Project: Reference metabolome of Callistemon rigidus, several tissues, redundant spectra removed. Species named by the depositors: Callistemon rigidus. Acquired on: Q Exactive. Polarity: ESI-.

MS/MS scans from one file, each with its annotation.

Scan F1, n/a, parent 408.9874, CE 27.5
71.0139	10
96.9601	6	HO4S-
101.0245	9
270.9884	39
277.1657	13
298.9835	62
312.9993	6
314.0068	72
329.0303	100	C16H9O8- (loss of SO3)
330.0340	7
Ion C16H9O11S-, likely [M-H]- of C16H10O11S; structure open. Confidence 0.97.

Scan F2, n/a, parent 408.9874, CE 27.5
270.9886	40
298.9835	55
314.0071	74
315.0103	6
329.0305	100	C16H9O8- (loss of SO3)
330.0336	9
408.9871	5	C16H9O11S- (precursor)
Ion C16H9O11S-, likely [M-H]- of C16H10O11S; structure open. Confidence 0.98.

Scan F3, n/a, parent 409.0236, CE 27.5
243.0299	8	C13H7O5-
271.0249	100
272.0280	8
286.0485	6
299.0205	7
314.0434	70	C16H10O7-•
315.0475	6
329.0667	93	C17H13O7- (loss of SO3)
330.0699	9
409.0236	39	C17H13O10S- (precursor)
Ion C17H13O10S-, likely [M-H]- of C17H14O10S; structure open. Confidence 0.96.

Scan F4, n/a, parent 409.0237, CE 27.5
93.0346	13	C6H5O-
121.0296	100	C7H5O2-
149.0244	8	C8H5O3-
271.0249	23
286.0481	7
299.0198	11
314.0428	10	C16H10O7-•
329.0666	99	C17H13O7- (loss of SO3)
330.0693	9
409.0233	34	C17H13O10S- (precursor)
Ion C17H13O10S-, likely [M-H]- of C17H14O10S; structure open. Confidence 0.99.
Possible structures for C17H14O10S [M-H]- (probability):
- COc1cc(OC)c2c(=O)c(OS(=O)(=O)O)c(-c3ccc(O)c(O)c3)oc2c1 (in silico) (0.13)
- not listed (0.87)

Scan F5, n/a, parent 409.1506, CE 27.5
122.0375	9
149.0245	15	C8H5O3-
150.0324	71	C8H6O3-•
165.0558	100	C9H9O3-
166.0591	5
195.0663	35	C10H11O4-
361.1300	4	C19H21O7- (loss of CH4O2)
Ion C20H25O9-, likely [M-H]- of C20H26O9; structure open. Confidence 0.98.
Possible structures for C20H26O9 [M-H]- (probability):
- COc1cc(C(O)C(CO)Oc2ccc(C(O)C(O)CO)cc2OC)ccc1O (0.49)
- not listed (0.51)

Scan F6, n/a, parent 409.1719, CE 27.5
59.0138	100	C2H3O2-
71.0139	89	C3H3O2-
73.0295	21	C3H5O2-
85.0296	29	C4H5O2-
89.0245	73	C3H5O3-
101.0245	69	C4H5O3-
113.0246	35	C5H5O3-
119.0350	33	C4H7O4-
161.0456	28	C6H9O5-
179.0562	43	C6H11O6-
The ion is C17H29O11-. Confidence 1.00.

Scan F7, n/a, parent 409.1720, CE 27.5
59.0138	100	C2H3O2-
71.0139	75	C3H3O2-
73.0295	24	C3H5O2-
85.0296	32	C4H5O2-
89.0245	58	C3H5O3-
101.0245	86	C4H5O3-
113.0247	37	C5H5O3-
119.0352	25	C4H7O4-
161.0457	29	C6H9O5-
179.0564	24	C6H11O6-
The ion is C17H29O11-. Confidence 1.00.

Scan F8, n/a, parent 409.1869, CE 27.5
87.0451	7	C4H7O2-
111.0453	28	C6H7O2-
165.0558	10	C9H9O3-
179.0715	10	C10H11O3-
181.0508	15	C9H9O4-
208.0740	14	C11H12O4-•
212.0688	7
365.1965	35	C20H29O6- (loss of CO2)
391.1764	100	C21H27O7- (loss of H2O)
392.1796	14
Ion C21H29O8-, likely [M-H]- of C21H30O8; structure open. Confidence 0.99.

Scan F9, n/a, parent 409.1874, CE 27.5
85.0659	13	C5H9O-
111.0453	26	C6H7O2-
141.0558	8	C7H9O3-
169.0510	10	C8H9O4-
179.0714	7	C10H11O3-
179.1441	6	C12H19O-
195.0663	6	C10H11O4-
209.0820	9	C11H13O4-
211.0617	6	C10H11O5-
409.1866	100	C21H29O8- (precursor)
Ion C21H29O8-, likely [M-H]- of C21H30O8; structure open. Confidence 0.99.

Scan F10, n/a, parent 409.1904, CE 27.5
96.9602	100	HO4S-
249.2228	7	C17H29O-
311.2234	5	C18H31O4- (loss of H2O4S)
329.2335	17	C18H33O5- (loss of SO3)
409.1904	68	C18H33O8S- (precursor)
Ion C18H33O8S-, likely [M-H]- of C18H34O8S; structure open. Confidence 0.97.
Possible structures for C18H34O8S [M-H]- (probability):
- CCCCCC(O)C(C=CC(O)CCCCCCCC(=O)O)OS(=O)(=O)O (in silico) (0.09)
- CCCCCC(OS(=O)(=O)O)C(O)C=CC(O)CCCCCCCC(=O)O (in silico) (0.05)
- CCCCCC(O)C=CC(O)C(CCCCCCCC(=O)O)OS(=O)(=O)O (in silico) (0.05)
- not listed (0.81)

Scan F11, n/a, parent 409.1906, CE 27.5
59.0138	9	C2H3O2-
96.9602	100	HO4S-
243.0660	6
329.2336	5	C18H33O5- (loss of SO3)
409.1900	52	C18H33O8S- (precursor)
Ion C18H33O8S-, likely [M-H]- of C18H34O8S; structure open. Likely class: Fatty Acyls. Confidence 0.96.
Possible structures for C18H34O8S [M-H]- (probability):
- CCCCCC(O)C(C=CC(O)CCCCCCCC(=O)O)OS(=O)(=O)O (in silico) (0.09)
- CCCCCC(OS(=O)(=O)O)C(O)C=CC(O)CCCCCCCC(=O)O (in silico) (0.05)
- CCCCCC(O)C=CC(O)C(CCCCCCCC(=O)O)OS(=O)(=O)O (in silico) (0.05)
- not listed (0.81)

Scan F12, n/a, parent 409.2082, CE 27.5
59.0138	100	C2H3O2-
71.0139	29	C3H3O2-
85.0297	15	C4H5O2-
89.0245	23	C3H5O3-
101.0244	27	C4H5O3-
111.0088	14	C5H3O3-
113.0246	19	C5H5O3-
125.0246	17	C6H5O3-
165.0555	20	C9H9O3-
349.1874	28	C16H29O8- (loss of C2H4O2)
The ion is C18H33O10-. Confidence 0.99.

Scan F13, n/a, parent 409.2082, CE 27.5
59.0138	100	C2H3O2-
71.0138	30	C3H3O2-
85.0295	10	C4H5O2-
89.0245	30	C3H5O3-
101.0245	25	C4H5O3-
111.0087	13	C5H3O3-
113.0244	16	C5H5O3-
119.0350	12	C4H7O4-
161.0457	12	C6H9O5-
349.1877	16	C16H29O8- (loss of C2H4O2)
The ion is C18H33O10-. Confidence 0.99.

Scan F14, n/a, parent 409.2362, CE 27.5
78.9591	77	O3P-
96.9697	6	H2O4P-
152.9960	100	C3H6O5P-
409.2361	11	C19H38O7P- (precursor)
The ion is C19H38O7P-. Likely class: Glycerophospholipids. Confidence 1.00.

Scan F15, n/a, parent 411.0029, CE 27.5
65.0033	7	C4HO-
109.0296	41	C6H5O2-
137.0246	25	C7H5O3-
139.0403	7
153.0196	11	C7H5O4-
165.0194	54	C8H5O4-
193.0143	31	C9H5O5-
331.0462	100	C16H11O8- (loss of SO3)
332.0497	10
411.0028	33	C16H11O11S- (precursor)
Ion C16H11O11S-, likely [M-H]- of C16H12O11S; structure open. Confidence 0.99.
Possible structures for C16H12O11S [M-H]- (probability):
- COc1cc(O)c2c(=O)c(O)c(-c3cc(O)c(O)c(OS(=O)(=O)O)c3)oc2c1 (in silico) (0.07)
- COc1cc(O)c2c(=O)c(O)c(-c3cc(O)c(OS(=O)(=O)O)c(O)c3)oc2c1 (in silico) (0.05)
- not listed (0.88)

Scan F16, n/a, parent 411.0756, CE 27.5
79.9574	13
96.9602	100	HO4S-
411.0759	36	C18H19O9S- (precursor)
Ion C18H19O9S-; neutral C18H20O9S, RDBE 9; structure open.

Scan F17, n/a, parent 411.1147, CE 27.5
57.0344	26	C3H5O-
59.0137	24	C2H3O2-
71.0139	100	C3H3O2-
73.0293	22	C3H5O2-
85.0293	36	C4H5O2-
99.0090	49	C4H3O3-
101.0243	20	C4H5O3-
111.0088	45	C5H3O3-
129.0194	54	C5H5O4-
394.0981	25
Best ion formula, uncertain: C15H23O13-. Confidence 0.83.

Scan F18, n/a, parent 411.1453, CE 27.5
143.1082	2	C8H15O2-
270.0544	2	C15H10O5-•
297.0409	4	C16H9O6-
323.0919	5	C19H15O5- (loss of C4H8O2)
341.1027	5	C19H17O6- (loss of C4H6O)
367.0821	4	C20H15O7- (loss of C3H8)
375.1234	2	C23H19O5- (loss of 2 H2O)
393.1346	17	C23H21O6- (loss of H2O)
394.1355	2
411.1452	100	C23H23O7- (precursor)
Ion C23H23O7-, likely [M-H]- of C23H24O7; structure open. Confidence 1.00.

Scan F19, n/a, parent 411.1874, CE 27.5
59.0138	62	C2H3O2-
71.0138	80	C3H3O2-
73.0296	49	C3H5O2-
85.0296	43	C4H5O2-
89.0245	27	C3H5O3-
101.0245	78	C4H5O3-
113.0246	39	C5H5O3-
161.0455	33	C6H9O5-
279.1451	100	C12H23O7-
411.1884	94	C17H31O11- (precursor)
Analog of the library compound (CCCOC1OC(CO)C(O)C(O)C1OC1OCC(O)C(O)C1O); mass difference +58.0419, +C3H6O. (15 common, 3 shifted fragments) Formula C17H32O11, [M-H]-. The formula is firmer than the structure.

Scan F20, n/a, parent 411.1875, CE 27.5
59.0138	67	C2H3O2-
71.0139	100	C3H3O2-
73.0295	40	C3H5O2-
85.0296	49	C4H5O2-
89.0244	19	C3H5O3-
101.0245	90	C4H5O3-
113.0245	36	C5H5O3-
161.0457	44	C6H9O5-
279.1451	94	C12H23O7-
411.1876	70	C17H31O11- (precursor)
The ion is C17H31O11-. Confidence 1.00.

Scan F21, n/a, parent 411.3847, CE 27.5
155.1441	1	C10H19O-
239.2386	1	C16H31O-
365.3813	1
393.3745	2	C26H49O2- (loss of H2O)
411.3846	100	C26H51O3- (precursor)
The ion is C26H51O3-. Likely class: Fatty Acyls. Confidence 1.00.

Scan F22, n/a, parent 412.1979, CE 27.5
81.0345	12	C5H5O-
95.0502	6	C6H7O-
99.0451	14	C5H7O2-
123.0455	8	C7H7O2-
125.0245	37	C6H5O3-
137.0242	9	C7H5O3-
167.0351	100	C8H7O4-
179.0350	6	C9H7O4-
197.0454	22	C9H9O5-
293.1027	16	C15H17O6-
Best formula C20H31NO8 as [M-H]-; not identified further.

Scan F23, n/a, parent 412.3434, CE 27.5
224.1657	100	C13H22NO2-
225.1693	5
Ion C24H46NO4-, likely [M-H]- of C24H47NO4; structure open. Confidence 0.73.

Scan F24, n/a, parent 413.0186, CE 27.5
124.0167	22	C6H4O3-•
137.0243	12	C7H5O3-
139.0403	56	C7H7O3-
165.0195	86	C8H5O4-
167.0351	64	C8H7O4-
175.0038	55
193.0144	74	C9H5O5-
246.9918	82	C8H7O7S-
315.0511	44	C16H11O7- (loss of H2O4S)
413.0186	100	C16H13O11S- (precursor)
Ion C16H13O11S-, likely [M-H]- of C16H14O11S; structure open. Likely class: Flavonoids. Confidence 0.99.
Possible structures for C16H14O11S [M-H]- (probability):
- COc1cc(O)c2c(c1)OC(c1cc(O)c(O)c(OS(=O)(=O)O)c1)C(O)C2=O (in silico) (0.05)
- COc1cc(O)c2c(c1)OC(c1cc(O)c(O)c(O)c1)C(OS(=O)(=O)O)C2=O (in silico) (0.03)
- COc1cc(O)c2c(c1)OC(c1cc(O)c(OS(=O)(=O)O)c(O)c1)C(O)C2=O (in silico) (0.03)
- not listed (0.89)

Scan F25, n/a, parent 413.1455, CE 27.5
81.0347	14	C5H5O-
95.0504	6	C6H7O-
99.0452	13	C5H7O2-
123.0453	6	C7H7O2-
125.0246	35	C6H5O3-
137.0246	7	C7H5O3-
167.0351	100	C8H7O4-
197.0457	23	C9H9O5-
287.0772	8	C12H15O8-
293.1034	14	C15H17O6-
Ion C19H25O10-, likely [M-H]- of C19H26O10; structure open. Confidence 0.97.

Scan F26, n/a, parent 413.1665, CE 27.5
71.0138	41	C3H3O2-
89.0245	24	C3H5O3-
101.0245	41	C4H5O3-
118.0300	34
136.0404	30
144.0456	48
162.0563	42
188.0357	77
221.1031	81	C9H17O6-
367.1609	100	C15H27O10- (loss of CH2O2)
The ion is C16H29O12-. Confidence 0.99.

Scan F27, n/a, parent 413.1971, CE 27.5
285.0764	5	C16H13O5-
355.1187	100	C20H19O6- (loss of C4H10)
356.1222	12
413.1970	89	C24H29O6- (precursor)
Neutral formula C24H30O6 ([M-H]-); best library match Myrtucommulone B, SMILES CC(C)C(=O)c1c(O)cc(O)c2c1OC1=C(C(=O)C(C)(C)C(=O)C1(C)C)C2C(C)C.

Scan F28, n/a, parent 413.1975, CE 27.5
337.1082	10
355.1186	100	C20H19O6- (loss of C4H10)
356.1222	11
413.1968	83	C24H29O6- (precursor)
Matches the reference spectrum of Myrtucommulone B. Formula C24H30O6, ion [M-H]-, structure O1C2=C(C(=O)C(C)(C)C(=O)C2(C)C)C(C(C)C)c2c(O)cc(O)c(C(=O)C(C)C)c21.

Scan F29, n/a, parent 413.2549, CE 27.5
97.0658	11	C6H9O-
123.0817	6	C8H11O-
125.0974	52	C8H13O-
173.1185	23	C9H17O3-
187.0973	5	C9H15O4-
195.1389	9	C12H19O2-
221.1182	5	C13H17O3-
239.1284	6	C13H19O4-
257.1397	9	C13H21O5-
413.2553	100	C22H37O7- (precursor)
Ion C22H37O7-, likely [M-H]- of C22H38O7; structure open. Confidence 0.91.

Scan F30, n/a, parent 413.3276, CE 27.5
75.0088	100	C2H3O3-
355.3220	39	C22H43O3- (loss of C2H2O2)
413.3273	10	C24H45O5- (precursor)
The ion is C24H45O5-. Confidence 0.97.
